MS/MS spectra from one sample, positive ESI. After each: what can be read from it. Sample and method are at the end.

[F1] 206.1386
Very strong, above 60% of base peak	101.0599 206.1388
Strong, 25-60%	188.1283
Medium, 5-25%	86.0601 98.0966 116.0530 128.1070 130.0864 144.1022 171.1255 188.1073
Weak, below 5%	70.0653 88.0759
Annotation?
Ion C9H20NO4+, likely [M+H]+ of C9H19NO4; structure open. (p = 0.93). RT 168 s.
Peak formulas, by exact mass: 70.0653 C4H8N+; 86.0601 C4H8NO+; 88.0759 C4H10NO+; 98.0966 C6H12N+; 101.0599 C5H9O2+; 128.1070 C7H14NO+ (loss of C2H6O3); 130.0864 C6H12NO2+ (loss of C3H8O2); 144.1022 C7H14NO2+ (loss of C2H6O2); 188.1283 C9H18NO3+ (loss of H2O); 206.1388 precursor

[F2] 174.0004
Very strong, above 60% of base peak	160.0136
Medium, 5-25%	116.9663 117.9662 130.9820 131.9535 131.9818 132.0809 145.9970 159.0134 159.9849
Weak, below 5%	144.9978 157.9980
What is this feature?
No confident match or formula. RT 224 s.

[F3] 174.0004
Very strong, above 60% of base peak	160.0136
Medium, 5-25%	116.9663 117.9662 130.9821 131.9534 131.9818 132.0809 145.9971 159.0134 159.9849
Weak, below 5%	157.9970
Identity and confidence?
Not annotated. RT 242 s.

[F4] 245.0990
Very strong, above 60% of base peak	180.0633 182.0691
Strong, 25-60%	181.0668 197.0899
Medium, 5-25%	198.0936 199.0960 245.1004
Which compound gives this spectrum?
Unknown. RT 247 s.

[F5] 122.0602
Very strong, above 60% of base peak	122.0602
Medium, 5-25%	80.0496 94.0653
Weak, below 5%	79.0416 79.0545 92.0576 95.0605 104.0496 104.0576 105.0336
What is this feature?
Ion formula C7H8NO+; adduct and structure open. (p = 1.00). RT 279 s.
Peak formulas, by exact mass: 79.0545 C6H7+ (loss of HNCO); 80.0496 C5H6N+ (loss of C2H2O); 94.0653 C6H8N+ (loss of CO); 104.0496 C7H6N+ (loss of H2O); 105.0336 C7H5O+ (loss of NH3); 122.0602 precursor

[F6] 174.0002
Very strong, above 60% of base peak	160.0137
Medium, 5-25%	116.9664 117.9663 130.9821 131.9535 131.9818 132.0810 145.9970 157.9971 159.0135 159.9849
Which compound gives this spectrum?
No confident match or formula. RT 330 s.

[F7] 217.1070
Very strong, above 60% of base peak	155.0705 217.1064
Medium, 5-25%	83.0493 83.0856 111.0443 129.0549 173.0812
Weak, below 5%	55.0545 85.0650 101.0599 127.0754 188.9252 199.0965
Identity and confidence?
No annotation. RT 505 s.

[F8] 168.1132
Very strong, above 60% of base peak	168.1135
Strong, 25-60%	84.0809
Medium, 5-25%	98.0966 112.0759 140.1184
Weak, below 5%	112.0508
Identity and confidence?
Ion C8H14N3O+, likely [M+H]+ of C8H13N3O; structure open. (p = 0.80). RT 513 s.
Peak formulas, by exact mass: 84.0809 C5H10N+ (loss of C3H4N2O); 98.0966 C6H12N+ (loss of C2H2N2O); 112.0508 C4H6N3O+ (loss of C4H8); 112.0759 C6H10NO+ (loss of C2H4N2); 140.1184 C7H14N3+ (loss of CO); 168.1135 precursor

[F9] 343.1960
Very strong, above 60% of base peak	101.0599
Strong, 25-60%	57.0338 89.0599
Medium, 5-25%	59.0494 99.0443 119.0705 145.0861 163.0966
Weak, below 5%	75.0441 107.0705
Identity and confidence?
Ion C14H31O9+, likely [M+H]+ of C14H30O9; structure open. (p = 0.97). RT 590 s.
Peak formulas, by exact mass: 57.0338 C3H5O+; 59.0494 C3H7O+; 75.0441 C3H7O2+; 89.0599 C4H9O2+; 99.0443 C5H7O2+; 101.0599 C5H9O2+; 107.0705 C4H11O3+; 119.0705 C5H11O3+; 145.0861 C7H13O3+; 163.0966 C7H15O4+

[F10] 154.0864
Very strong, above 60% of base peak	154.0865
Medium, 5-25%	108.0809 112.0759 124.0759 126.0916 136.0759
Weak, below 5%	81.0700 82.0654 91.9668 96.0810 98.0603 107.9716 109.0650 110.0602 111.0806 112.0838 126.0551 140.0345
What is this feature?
Ion formula C8H12NO2+; adduct and structure open. (p = 0.99). RT 644 s.
Peak formulas, by exact mass: 81.0700 C6H9+ (loss of C2H3NO2); 82.0654 C5H8N+ (loss of C3H4O2); 96.0810 C6H10N+ (loss of C2H2O2); 98.0603 C5H8NO+ (loss of C3H4O); 108.0809 C7H10N+ (loss of CH2O2); 109.0650 C7H9O+ (loss of CH3NO); 110.0602 C6H8NO+ (loss of C2H4O); 111.0806 C7H11O+ (loss of HNCO); 112.0759 C6H10NO+ (loss of C2H2O); 124.0759 C7H10NO+ (loss of CH2O); 126.0551 C6H8NO2+ (loss of C2H4); 126.0916 C7H12NO+ (loss of CO); 136.0759 C8H10NO+ (loss of H2O); 154.0865 precursor

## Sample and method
Acquired on: Q Exactive HF
Study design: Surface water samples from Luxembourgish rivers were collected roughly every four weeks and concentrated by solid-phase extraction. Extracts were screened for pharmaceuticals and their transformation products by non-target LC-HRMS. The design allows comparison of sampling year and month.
Material: river surface water
Method: LC-HRMS Q Exactive HF, positive mode
Extract: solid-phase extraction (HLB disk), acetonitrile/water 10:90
Setting: river, Luxembourg monitoring
Title: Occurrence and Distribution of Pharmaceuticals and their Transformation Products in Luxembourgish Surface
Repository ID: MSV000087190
